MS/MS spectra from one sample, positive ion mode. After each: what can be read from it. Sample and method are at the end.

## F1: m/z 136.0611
51.0077=11
51.0226=5
53.0132=44 = C2HN2+ (loss of C3H5N3)
53.0247=14
55.0268=23
55.9325=21
64.0041=5
65.0120=100 = C3HN2+ (loss of C2H5N3)
65.0378=5
66.0202=6
67.0306=17
68.0303=7
68.9371=3
68.9768=3
77.0126=10 = C4HN2+ (loss of CH5N3)
81.9317=3
92.0239=3
92.0440=7
Ion formula C5H6N5+; adduct and structure open. Estimated probability 1.00. Retention time: 0.5 min.

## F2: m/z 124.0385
50.0140=6
51.0225=22 = C4H3+ (loss of C2H3NO2)
52.0177=100 = C3H2N+ (loss of C3H4O2)
53.0016=8 = C3HO+ (loss of C3H5NO)
53.0249=5
53.0380=33 = C4H5+ (loss of C2HNO2)
54.0338=10 = C3H4N+ (loss of C3H2O2)
55.9326=5
77.0340=7
80.0489=4
Ion formula C6H6NO2+; adduct and structure open. Estimated probability 0.99. Retention time: 0.5 min.

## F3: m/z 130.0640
50.0147=36
51.0224=100 = C4H3+ (loss of C5H5N)
53.0131=3
55.9323=7
57.9851=7
59.9331=2
61.0062=6
62.0136=11
63.0215=15 = C5H3+ (loss of C4H5N)
67.0383=3
74.0125=10
75.0104=3
75.0237=4
77.0385=16 = C6H5+ phenyl
78.0324=2
86.0156=2
89.0391=4
104.0452=3
Putatively Quinoline (C9H7N, [M+H]+): c12ccccc1nccc2. Belongs to Quinolines and derivatives. Retention time: 0.8 min.

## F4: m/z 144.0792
50.0143=21
51.0219=100 = C4H3+ (loss of C6H7N)
52.0248=16
55.9318=13
61.0070=21
62.0157=18
63.0207=34
64.0313=23
65.0376=50 = C5H5+ (loss of C5H5N)
73.0054=13
74.0142=33
75.0202=21
76.0297=14
77.0378=51 = C6H5+ (loss of C4H5N)
78.0304=18
89.0374=23 = C7H5+ (loss of C3H5N)
103.0502=17
115.0553=25 = C9H7+ (loss of CH3N)
Ion formula C10H10N+; adduct and structure open. Likely class: Quinolines and derivatives. Estimated probability 1.00. Retention time: 0.9 min.

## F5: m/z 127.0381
50.0142=41
51.0224=100 = C4H3+ (loss of C2H4O3)
55.9309=20
57.9318=4
74.0116=22
75.0222=11
78.0448=9
Ion formula C6H7O3+; adduct and structure open. Estimated probability 1.00. Retention time: 1.0 min.

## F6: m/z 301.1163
53.0375=9 = C4H5+
66.0455=6
72.0417=5
113.0348=13 = C4H5N2O2+ (loss of C12H12O2)
114.0438=5
115.0539=33 = C9H7+ (loss of C7H10N2O4)
140.0485=100 = C10H6N+ (loss of C6H11NO4)
141.0528=30
152.0567=6
166.0520=10
167.0584=27 = C11H7N2+ (loss of C5H10O4)
168.0661=20 = C8H10NO3+ (loss of C8H7NO)
169.0723=21
192.0607=5
193.0716=9
205.0723=16
206.0833=7
235.0858=6 = C15H11N2O+ (loss of CH6O3)
Likely formula C16H16N2O4 ([M+H]+, ion C16H17N2O4+). Likely class: Harmala alkaloids. Estimated probability 0.96. Retention time: 1.1 min.
Candidates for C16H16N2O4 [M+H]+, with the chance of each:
3,4,5-trihydroxy-1-(9H-pyrido[3,4-b]indol-1-yl)pentan-1-one, O=C(CC(O)C(O)CO)c1nccc2c1[nH]c1ccccc12, p=0.47
O=C(c1nccc2c1[nH]c1ccccc12)C(O)CC(O)CO (in silico), p=0.03
not listed, p=0.50

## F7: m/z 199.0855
51.0229=49 = C4H3+ (loss of C8H8N2O)
75.0211=19
77.0379=100 = C6H5+ (loss of C6H6N2O)
78.0417=10
88.0288=6
89.0377=7 = C7H5+ (loss of C5H6N2O)
98.0173=7
99.0207=12
101.0380=23 = C8H5+ (loss of C4H6N2O)
102.0402=6
113.0351=7
117.0547=6
125.0323=8
126.0447=21
127.0542=26 = C10H7+ (loss of C2H4N2O)
128.0489=14 = C9H6N+ (loss of C3H5NO)
152.0463=10
153.0540=13
Likely formula C12H10N2O ([M+H]+, ion C12H11N2O+). Estimated probability 0.98. Retention time: 1.1 min.

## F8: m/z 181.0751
50.0152=17
51.0217=97 = C4H3+ (loss of C8H6N2)
52.0244=10
53.0406=18
63.0212=14 = C5H3+ (loss of C7H6N2)
65.0372=7 = C5H5+ (loss of C7H4N2)
74.0140=19
75.0218=94
76.0292=23
77.0372=100 = C6H5+ (loss of C6H4N2)
78.9812=10
88.0272=9
100.0305=9
101.0373=8 = C8H5+ (loss of C4H4N2)
102.0413=6
103.0402=9
113.0370=9 = C9H5+ (loss of C3H4N2)
126.0444=24
Ion formula C12H9N2+; adduct and structure open. Estimated probability 0.96. Retention time: 1.1 min.

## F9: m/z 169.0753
52.0170=7 = C3H2N+ (loss of C8H7N)
62.0143=8
63.0223=100 = C5H3+ (loss of C6H6N2)
64.0265=5
65.0380=57 = C5H5+ (loss of C6H4N2)
66.0407=4
75.0212=15
76.0147=6
86.0124=9
87.0228=3
88.0300=19
89.0370=78 = C7H5+ (loss of C4H4N2)
90.0420=17
113.0366=9 = C9H5+ (loss of C2H4N2)
114.0423=16
115.0535=43 = C9H7+ (loss of C2H2N2)
116.0613=5
140.0457=17
Ion formula C11H9N2+; adduct and structure open. Estimated probability 1.00. Retention time: 1.1 min.

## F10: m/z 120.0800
50.0016=100 = C3N+ (loss of C5H10)
51.0086=100
51.9260=4
52.0087=21
55.9217=5
63.0058=31
72.9840=4
76.0024=14
Ion formula C8H10N+; adduct and structure open. Estimated probability 0.99. Retention time: 1.1 min.

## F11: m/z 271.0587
51.0237=4 = C4H3+
55.0152=6
65.0380=100 = C5H5+
67.0164=5 = C4H3O+
68.9969=36 = C3HO2+
69.0328=6 = C4H5O+
77.0364=19
81.0310=4
89.0379=9 = C7H5+ (loss of C8H6O5)
90.0423=4
91.0528=48 = C7H7+ (loss of C8H4O5)
92.0566=5
97.0258=5
106.0377=8
115.0508=25
116.0541=4
127.0516=5
152.0642=5
Ion formula C15H11O5+; adduct and structure open. Estimated probability 1.00. Retention time: 1.2 min.

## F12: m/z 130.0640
50.0140=37
51.0223=100 = C4H3+ (loss of C5H5N)
52.0199=4
60.9309=6
63.0217=7 = C5H3+ (loss of C4H5N)
65.0267=5
66.0317=4
67.0404=3
74.0146=3
75.0206=11
76.0206=3
77.0373=6 = C6H5+ (loss of C3H3N)
79.0470=2
89.0359=6
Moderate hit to Quinoline, c1ccc2ncccc2c1; C9H7N as [M+H]+. The formula is firmer than the structure. Retention time: 1.3 min.

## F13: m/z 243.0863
51.0219=21 = C4H3+ (loss of C8H8N4O2)
52.0191=4 = C3H2N+ (loss of C9H9N3O2)
55.0268=4
63.0215=7 = C5H3+ (loss of C7H8N4O2)
64.0173=4
65.0398=8 = C5H5+ (loss of C7H6N4O2)
75.0229=11
77.0380=100 = C6H5+ (loss of C6H6N4O2)
78.0427=16
89.0393=16 = C7H5+ (loss of C5H6N4O2)
91.0522=12
102.0397=5
103.0536=17 = C8H7+ (loss of C4H4N4O2)
104.0518=12
115.0368=5
116.0499=15 = C8H6N+ (loss of C4H5N3O2)
117.0515=6
121.0769=3
[M+H]+ of C12H10N4O2. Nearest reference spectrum lumichrome, Cc1cc2nc3[nH]c(=O)[nH]c(=O)c3nc2cc1C; the fit is partial, so an isomer is as likely. Compound class: Pteridines and derivatives. Retention time: 1.4 min.

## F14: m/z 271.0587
51.0216=10 = C4H3+
63.0224=7 = C5H3+
65.0379=100 = C5H5+
66.0403=5
67.0532=5
68.9954=21 = C3HO2+
71.0092=4
75.0218=10
77.0373=23 = C6H5+ (loss of C9H6O5)
89.0377=9 = C7H5+ (loss of C8H6O5)
91.0541=26 = C7H7+ (loss of C8H4O5)
93.0320=4 = C6H5O+ (loss of C9H6O4)
103.0508=4
115.0505=10
116.0513=4
116.0616=6
128.0604=5
139.0554=9 = C11H7+ (loss of C4H4O5)
Ion formula C15H11O5+; adduct and structure open. Estimated probability 1.00. Retention time: 1.7 min.

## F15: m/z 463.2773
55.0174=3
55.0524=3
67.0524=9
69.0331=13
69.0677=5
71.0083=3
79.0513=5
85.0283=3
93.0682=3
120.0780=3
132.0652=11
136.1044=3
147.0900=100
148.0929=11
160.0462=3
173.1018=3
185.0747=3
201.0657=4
Unknown. Retention time: 1.7 min.

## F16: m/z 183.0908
50.0139=27
51.0221=100 = C4H3+ (loss of C8H8N2)
53.0385=49 = C4H5+ (loss of C8H6N2)
63.0221=95 = C5H3+ (loss of C7H8N2)
64.0253=30
65.0356=55
77.0376=96 = C6H5+ (loss of C6H6N2)
78.0420=35
80.0478=32 = C5H6N+ (loss of C7H5N)
86.0113=27
87.0229=22
89.0372=87 = C7H5+ (loss of C5H6N2)
102.0351=24 = C7H4N+ (loss of C5H7N)
113.0354=48
115.0528=36 = C9H7+ (loss of C3H4N2)
127.0529=42 = C10H7+ (loss of C2H4N2)
128.0525=36
139.0504=43
Likely formula C12H10N2 ([M+H]+, ion C12H11N2+). Estimated probability 0.96. Retention time: 1.8 min.
Candidates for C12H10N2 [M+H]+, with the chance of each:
5,10-dihydrophenazine, c1ccc2c(c1)Nc1ccccc1N2, p=0.07
9H-carbazol-3-amine, Nc1ccc2[nH]c3ccccc3c2c1, p=0.05
not listed, p=0.88

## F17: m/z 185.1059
51.0223=42 = C4H3+ (loss of C8H10N2)
53.0391=52 = C4H5+ (loss of C8H8N2)
54.0315=18
65.0246=16
65.0391=62 = C5H5+ (loss of C7H8N2)
66.0462=83
77.0380=24 = C6H5+ (loss of C6H8N2)
78.0399=17
80.0489=100 = C5H6N+ (loss of C7H7N)
81.0538=30
90.0469=16
92.0502=15 = C6H6N+ (loss of C6H7N)
107.0587=19 = C6H7N2+ (loss of C6H6)
113.0419=16
115.0563=21
139.0517=26
140.0484=18 = C10H6N+ (loss of C2H7N)
141.0500=14
Likely formula C12H12N2 ([M+H]+, ion C12H13N2+). Estimated probability 0.98. Retention time: 1.9 min.

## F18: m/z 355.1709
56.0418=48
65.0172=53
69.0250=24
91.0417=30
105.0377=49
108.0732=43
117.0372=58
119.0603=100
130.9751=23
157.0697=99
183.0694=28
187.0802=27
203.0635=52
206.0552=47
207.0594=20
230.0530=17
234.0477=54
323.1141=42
Not annotated. Retention time: 2.0 min.

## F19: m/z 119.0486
50.0134=27
51.0213=94 = C4H3+ (loss of C4H4O)
52.0237=27
61.0033=17
62.0139=100
63.0175=41
65.0378=32 = C5H5+ (loss of C3H2O)
66.0401=38
74.0169=18
77.0387=8 = C6H5+ (loss of C2H2O)
Likely formula C8H6O ([M+H]+, ion C8H7O+). Estimated probability 0.90. Retention time: 2.3 min.

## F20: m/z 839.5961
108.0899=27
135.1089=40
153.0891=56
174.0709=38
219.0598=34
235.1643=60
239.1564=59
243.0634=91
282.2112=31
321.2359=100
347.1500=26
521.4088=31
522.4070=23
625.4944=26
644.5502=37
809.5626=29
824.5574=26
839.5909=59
Not annotated. Retention time: 2.6 min.

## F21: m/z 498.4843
55.0540=19 = C4H7+
56.0476=7
57.0690=100 = C4H9+
67.0548=4 = C5H7+
69.0679=5
70.0648=45
71.0841=19 = C5H11+
81.0706=8 = C6H9+
85.0856=6
85.0976=8
88.0741=21
95.0876=7
96.0852=4
102.0908=4
117.0668=5
133.0976=5
203.1418=5
221.1043=6
Ion formula C31H64NO3+; adduct and structure open. Estimated probability 0.93. Retention time: 2.8 min.

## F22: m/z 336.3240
53.0381=5 = C4H5+
55.0535=100 = C4H7+
56.0190=3
57.0696=6 = C4H9+
58.0374=2
67.0534=33 = C5H7+
69.0689=9 = C5H9+
72.0441=7 = C3H6NO+
77.0353=3
79.0535=33 = C6H7+
81.0685=19 = C6H9+
82.0753=3
91.0489=3
92.0585=5
95.0837=6 = C7H11+
105.0727=4
113.0257=4
115.0510=3
Ion formula C22H42NO+; adduct and structure open. Estimated probability 0.94. Retention time: 2.9 min.

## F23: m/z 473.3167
55.0531=5 = C4H7+
57.0691=100 = C4H9+
77.0368=28 = C6H5+
78.9922=4
91.0532=15 = C7H7+
92.0574=4
95.0502=8
97.0014=3
104.0587=3
105.0672=5
132.0896=2
147.1149=7 = C11H15+
152.0641=4
153.0674=4
155.0245=17
173.0328=12
207.0974=5
249.0654=14 = C13H14O3P+
Ion formula C29H46O3P+; adduct and structure open. Estimated probability 0.98. Retention time: 3.2 min.

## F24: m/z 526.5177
55.0533=10 = C4H7+
57.0692=100 = C4H9+
58.0660=6
67.0417=4
67.0527=8 = C5H7+
69.0693=9 = C5H9+
70.0641=44
71.0847=35 = C5H11+
73.0282=5 = C3H5O2+
81.0673=5
83.0444=5
85.1009=5 = C6H13+
86.1062=5
88.0746=39
95.0872=5
96.0408=4
102.0902=9
106.0831=4
Ion formula C33H68NO3+; adduct and structure open. Estimated probability 0.96. Retention time: 3.2 min.

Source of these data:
Organism: Antarctic bacteria
Instrument: Agilent QTOF
Medium: IMA
Project: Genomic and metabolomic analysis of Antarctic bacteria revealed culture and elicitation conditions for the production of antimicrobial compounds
Tags: Metabolome, Antarctic, Bacteria
